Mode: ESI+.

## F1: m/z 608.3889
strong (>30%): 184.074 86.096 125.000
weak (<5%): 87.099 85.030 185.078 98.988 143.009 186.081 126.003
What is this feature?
Likely formula C30H58NO9P ([M+H]+, ion C30H59NO9P+). Retention time: 530 s.

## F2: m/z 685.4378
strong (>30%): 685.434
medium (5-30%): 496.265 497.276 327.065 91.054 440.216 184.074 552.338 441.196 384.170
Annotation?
Unassigned. Retention time: 453 s.

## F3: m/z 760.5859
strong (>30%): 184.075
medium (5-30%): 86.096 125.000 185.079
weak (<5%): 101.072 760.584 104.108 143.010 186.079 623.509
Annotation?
Level 3: PC 34:1 | C42H82NO8P | [M+H]+. Retention time: 444 s.

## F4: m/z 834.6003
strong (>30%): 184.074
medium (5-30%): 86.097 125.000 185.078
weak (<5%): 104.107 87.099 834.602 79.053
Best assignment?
Level 3: PC 40:6 | C48H84NO8P | [M+H]+. Retention time: 527 s.

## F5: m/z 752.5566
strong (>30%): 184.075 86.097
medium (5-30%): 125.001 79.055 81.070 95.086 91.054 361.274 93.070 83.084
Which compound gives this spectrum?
Main product ions: 86.097 C5H12N+, 79.055 C6H7+. Precursor ion composition C43H79NO7P+; no structure assigned. Retention time: 417 s.

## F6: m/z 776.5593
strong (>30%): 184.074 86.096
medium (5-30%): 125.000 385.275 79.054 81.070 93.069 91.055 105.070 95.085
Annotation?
Peaks explained: 93.069 C7H9+, 86.096 C5H12N+, 81.070 C6H9+, 79.054 C6H7+. The ion is C45H79NO7P+. Retention time: 379 s.

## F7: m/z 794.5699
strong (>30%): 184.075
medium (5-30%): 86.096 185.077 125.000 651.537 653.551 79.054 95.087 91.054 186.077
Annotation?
The ion is C45H81NO8P+. Retention time: 525 s.

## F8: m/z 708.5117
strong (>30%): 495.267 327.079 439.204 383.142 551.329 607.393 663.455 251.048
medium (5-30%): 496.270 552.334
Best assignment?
Unknown. Retention time: 433 s.

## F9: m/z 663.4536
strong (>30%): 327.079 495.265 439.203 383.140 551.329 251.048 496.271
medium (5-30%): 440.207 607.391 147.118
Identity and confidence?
Peaks explained: 551.329 C34H48O4P+, 495.265 C30H40O4P+, 439.203 C26H32O4P+, 383.140 C22H24O4P+. Formula C42H63O4P, ion [M+H]+. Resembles Tris(2,4-di-tert-butylphenyl)phosphate (CC(C)(C)c1ccc(OP(=O)(Oc2ccc(C(C)(C)C)cc2C(C)(C)C)Oc2ccc(C(C)(C)C)cc2C(C)(C)C)c(C(C)(C)C)c1) but not peak for peak; possibly an isomer. Retention time: 421 s.

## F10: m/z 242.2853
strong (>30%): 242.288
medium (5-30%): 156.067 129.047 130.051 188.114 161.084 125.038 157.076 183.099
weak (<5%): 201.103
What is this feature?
No annotation. Retention time: 459 s.

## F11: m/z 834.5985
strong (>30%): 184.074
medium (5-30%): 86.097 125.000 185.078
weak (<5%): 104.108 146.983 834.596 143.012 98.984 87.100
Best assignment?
Fragments are those of a phosphatidylcholine. Mass fits PC 40:6, C48H84NO8P, as [M+H]+. Sum composition; the individual chains are not resolved. Retention time: 466 s.

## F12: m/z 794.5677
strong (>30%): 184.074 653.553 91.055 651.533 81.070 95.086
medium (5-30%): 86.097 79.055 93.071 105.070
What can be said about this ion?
Main product ions: 95.086 C7H11+, 91.055 C7H7+, 81.070 C6H9+. The ion is C45H81NO8P+. Retention time: 439 s.

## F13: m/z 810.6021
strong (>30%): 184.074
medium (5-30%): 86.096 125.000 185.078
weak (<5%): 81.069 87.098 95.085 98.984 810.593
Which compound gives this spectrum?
Fragments are those of a phosphatidylcholine. Mass fits PC 38:4, C46H84NO8P, as [M+H]+. Retention time: 449 s.

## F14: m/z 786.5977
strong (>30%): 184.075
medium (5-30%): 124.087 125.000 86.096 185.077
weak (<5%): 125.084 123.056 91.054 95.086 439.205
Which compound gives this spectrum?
[M+H]+ of PC 36:2, C44H84NO8P (rule-based lipid annotation). Sum composition; the individual chains are not resolved. Retention time: 432 s.

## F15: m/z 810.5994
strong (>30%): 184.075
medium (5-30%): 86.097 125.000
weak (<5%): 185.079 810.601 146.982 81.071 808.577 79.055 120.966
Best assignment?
Likely formula C46H84NO8P ([M+H]+, ion C46H85NO8P+). Retention time: 511 s.

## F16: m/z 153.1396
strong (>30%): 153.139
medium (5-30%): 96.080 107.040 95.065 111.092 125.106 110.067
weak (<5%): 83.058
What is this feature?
Fragment formulas: 111.092 C6H11N2+, 96.080 C6H10N+. The ion is C9H17N2+. Likely class: Azepanes. Retention time: 397 s.

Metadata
Organism: Mus musculus
Mass spectrometer: maXis
Health: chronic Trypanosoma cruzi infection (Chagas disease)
Material: heart tissue
Title: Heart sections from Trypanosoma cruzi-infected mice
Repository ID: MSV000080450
